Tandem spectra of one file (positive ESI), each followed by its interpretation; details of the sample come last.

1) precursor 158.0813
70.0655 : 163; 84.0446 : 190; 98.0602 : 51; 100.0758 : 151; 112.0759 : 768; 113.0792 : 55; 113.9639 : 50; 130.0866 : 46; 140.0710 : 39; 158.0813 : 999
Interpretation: Ion formula C7H12NO3+; adduct and structure open. Eluted at 34 s.
Peaks:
158.0813: precursor
140.0710: C7H10NO2+ loss of H2O
130.0866: C6H12NO2+ loss of CO
112.0759: C6H10NO+ loss of CH2O2
100.0758: C5H10NO+ loss of C2H2O2
98.0602: C5H8NO+ loss of C2H4O2
84.0446: C4H6NO+ loss of C3H6O2
70.0655: C4H8N+ loss of C3H4O3

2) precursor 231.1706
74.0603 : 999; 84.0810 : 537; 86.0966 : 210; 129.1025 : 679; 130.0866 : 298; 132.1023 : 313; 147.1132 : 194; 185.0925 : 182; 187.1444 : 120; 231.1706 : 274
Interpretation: Likely formula C11H22N2O3 ([M+H]+, ion C11H23N2O3+). Likely class: Carboxylic acids and derivatives. Eluted at 40 s.
Peaks:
231.1706: precursor
187.1444: C9H19N2O2+ loss of C2H4O
147.1132: C6H15N2O2+ loss of C5H8O
132.1023: C6H14NO2+ loss of C5H9NO
130.0866: C6H12NO2+
129.1025: C6H13N2O+
86.0966: C5H12N+
84.0810: C5H10N+
74.0603: C3H8NO+
Chance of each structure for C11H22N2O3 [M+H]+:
6-amino-2-(3-methylbutanoylamino)hexanoic acid, CC(C)CC(=O)NC(CCCCN)C(=O)O 0.11
none of these 0.89

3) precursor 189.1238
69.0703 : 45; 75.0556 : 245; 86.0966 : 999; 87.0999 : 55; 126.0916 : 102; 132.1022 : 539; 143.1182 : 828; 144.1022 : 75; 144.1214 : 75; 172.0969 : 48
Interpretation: Likely formula C8H16N2O3 ([M+H]+, ion C8H17N2O3+). Likely class: Carboxylic acids and derivatives. Eluted at 35 s.
Peaks:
172.0969: C8H14NO3+ loss of NH3
144.1022: C7H14NO2+ loss of CH3NO
143.1182: C7H15N2O+ loss of CH2O2
132.1022: C6H14NO2+ loss of C2H3NO
126.0916: C7H12NO+ loss of CH5NO2
86.0966: C5H12N+
75.0556: C2H7N2O+
69.0703: C5H9+
Chance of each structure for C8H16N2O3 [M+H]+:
Gly-Ile, CCC(C)C(NC(=O)CN)C(=O)O 0.15
Gly-Leu, CC(C)CC(NC(=O)CN)C(=O)O 0.12
none of these 0.73

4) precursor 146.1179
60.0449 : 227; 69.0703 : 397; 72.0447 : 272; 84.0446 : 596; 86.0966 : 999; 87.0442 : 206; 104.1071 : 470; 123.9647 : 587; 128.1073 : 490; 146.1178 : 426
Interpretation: Ion formula C7H16NO2+; adduct and structure open. Eluted at 36 s.
Peaks:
146.1178: precursor
128.1073: C7H14NO+ loss of H2O
104.1071: C5H14NO+ loss of C2H2O
87.0442: C4H7O2+ loss of C3H9N
86.0966: C5H12N+ loss of C2H4O2
84.0446: C4H6NO+ loss of C3H10O
72.0447: C3H6NO+ loss of C4H10O
69.0703: C5H9+ loss of C2H7NO2
60.0449: C2H6NO+ loss of C5H10O

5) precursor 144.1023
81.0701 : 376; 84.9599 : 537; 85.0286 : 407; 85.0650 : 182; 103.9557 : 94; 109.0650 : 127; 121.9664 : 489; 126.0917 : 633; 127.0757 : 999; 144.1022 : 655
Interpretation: Ion formula C7H14NO2+; adduct and structure open. Eluted at 39 s.
Peaks:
144.1022: precursor
127.0757: C7H11O2+ loss of NH3
126.0917: C7H12NO+ loss of H2O
109.0650: C7H9O+ loss of H2O + NH3
85.0650: C5H9O+ loss of C2H5NO
85.0286: C4H5O2+ loss of C3H9N
81.0701: C6H9+ loss of CH5NO2

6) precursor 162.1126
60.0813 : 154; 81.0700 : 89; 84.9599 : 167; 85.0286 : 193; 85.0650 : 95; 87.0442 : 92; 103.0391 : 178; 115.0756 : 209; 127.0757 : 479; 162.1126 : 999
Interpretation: Ion formula C7H16NO3+; adduct and structure open. Eluted at 38 s.
Peaks:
162.1126: precursor
127.0757: C7H11O2+ loss of H2O + NH3
115.0756: C6H11O2+ loss of CH5NO
103.0391: C4H7O3+ loss of C3H9N
87.0442: C4H7O2+ loss of C3H9NO
85.0650: C5H9O+ loss of C2H7NO2
85.0286: C4H5O2+ loss of C3H11NO
81.0700: C6H9+ loss of CH7NO3

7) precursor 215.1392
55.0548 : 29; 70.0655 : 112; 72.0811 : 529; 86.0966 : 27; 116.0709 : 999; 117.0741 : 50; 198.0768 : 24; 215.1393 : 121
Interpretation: Level 2: Valylproline | C10H18N2O3 | [M+H]+ | CC(C)C(N)C(=O)N1CCCC1C(=O)O. Compound class: Carboxylic acids and derivatives. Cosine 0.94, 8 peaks. Eluted at 37 s.
Peaks:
215.1393: precursor
116.0709: C5H10NO2+ loss of C5H9NO
86.0966: C5H12N+
72.0811: C4H10N+ valine immonium
70.0655: C4H8N+ pyrrolinium (proline/pyrrolidine immonium)
55.0548: C4H7+

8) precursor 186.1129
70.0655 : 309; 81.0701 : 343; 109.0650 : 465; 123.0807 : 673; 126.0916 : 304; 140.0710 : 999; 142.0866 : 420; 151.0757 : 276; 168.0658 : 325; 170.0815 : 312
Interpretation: Ion formula C9H16NO3+; adduct and structure open. Eluted at 36 s.
Peaks:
170.0815: C8H12NO3+ loss of CH4
151.0757: C9H11O2+ loss of H2O + NH3
142.0866: C7H12NO2+ loss of C2H4O
140.0710: C7H10NO2+ loss of C2H6O
126.0916: C7H12NO+ loss of C2H4O2
123.0807: C8H11O+ loss of CH5NO2
109.0650: C7H9O+ loss of C2H7NO2
81.0701: C6H9+
70.0655: C4H8N+

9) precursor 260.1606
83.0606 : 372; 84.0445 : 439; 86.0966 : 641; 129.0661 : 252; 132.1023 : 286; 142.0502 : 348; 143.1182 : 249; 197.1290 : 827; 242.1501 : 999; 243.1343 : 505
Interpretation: Likely formula C11H21N3O4 ([M+H]+, ion C11H22N3O4+). Likely class: Carboxylic acids and derivatives. Eluted at 34 s.
Peaks:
243.1343: C11H19N2O4+ loss of NH3
242.1501: C11H20N3O3+ loss of H2O
197.1290: C10H17N2O2+ loss of CH5NO2
143.1182: C7H15N2O+
142.0502: C6H8NO3+
132.1023: C6H14NO2+
129.0661: C5H9N2O2+
86.0966: C5H12N+
84.0445: C4H6NO+
83.0606: C4H7N2+
Chance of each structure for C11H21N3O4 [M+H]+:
Gln-Ile, CCC(C)C(NC(=O)C(N)CCC(N)=O)C(=O)O 0.10
Gln-Leu, CC(C)CC(NC(=O)C(N)CCC(N)=O)C(=O)O 0.06
none of these 0.84

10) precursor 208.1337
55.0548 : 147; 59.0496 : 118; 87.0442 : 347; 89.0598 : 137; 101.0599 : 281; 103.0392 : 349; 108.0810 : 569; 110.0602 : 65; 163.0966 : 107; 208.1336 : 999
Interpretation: Ion formula C12H18NO2+; adduct and structure open. Eluted at 39 s.
Peaks:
208.1336: precursor
110.0602: C6H8NO+ loss of C6H10O
108.0810: C7H10N+
101.0599: C5H9O2+
87.0442: C4H7O2+
59.0496: C3H7O+
55.0548: C4H7+

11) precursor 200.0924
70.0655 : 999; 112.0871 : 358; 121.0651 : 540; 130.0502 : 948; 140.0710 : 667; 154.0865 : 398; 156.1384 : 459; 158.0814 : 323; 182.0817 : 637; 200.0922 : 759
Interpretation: Ion formula C9H14NO4+; adduct and structure open. Eluted at 34 s.
Peaks:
200.0922: precursor
182.0817: C9H12NO3+ loss of H2O
158.0814: C7H12NO3+ loss of C2H2O
154.0865: C8H12NO2+ loss of CH2O2
140.0710: C7H10NO2+ loss of C2H4O2
130.0502: C5H8NO3+ loss of C4H6O
121.0651: C8H9O+ loss of CH5NO3
70.0655: C4H8N+

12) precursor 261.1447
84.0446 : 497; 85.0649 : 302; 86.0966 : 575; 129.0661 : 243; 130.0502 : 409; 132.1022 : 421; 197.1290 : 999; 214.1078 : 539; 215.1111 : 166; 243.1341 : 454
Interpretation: Likely formula C11H20N2O5 ([M+H]+, ion C11H21N2O5+). Likely class: Carboxylic acids and derivatives. Eluted at 37 s.
Peaks:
243.1341: C11H19N2O4+ loss of H2O
214.1078: C10H16NO4+ loss of CH5NO
197.1290: C10H17N2O2+ loss of CH2O2 + H2O
132.1022: C6H14NO2+
130.0502: C5H8NO3+
129.0661: C5H9N2O2+
86.0966: C5H12N+
85.0649: C5H9O+
84.0446: C4H6NO+
Chance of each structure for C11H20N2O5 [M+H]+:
Glu-Leu, CC(C)CC(NC(=O)C(N)CCC(=O)O)C(=O)O 0.18
glutamylisoleucine, CCC(C)C(NC(=O)C(N)CCC(=O)O)C(=O)O 0.10
none of these 0.72

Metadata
Organism or sample type: Homo sapiens
Instrument: Q Exactive
Study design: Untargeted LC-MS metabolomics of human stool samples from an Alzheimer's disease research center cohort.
Sample metadata: material: stool
Data set: U19 Stanford ADRC Samples
MassIVE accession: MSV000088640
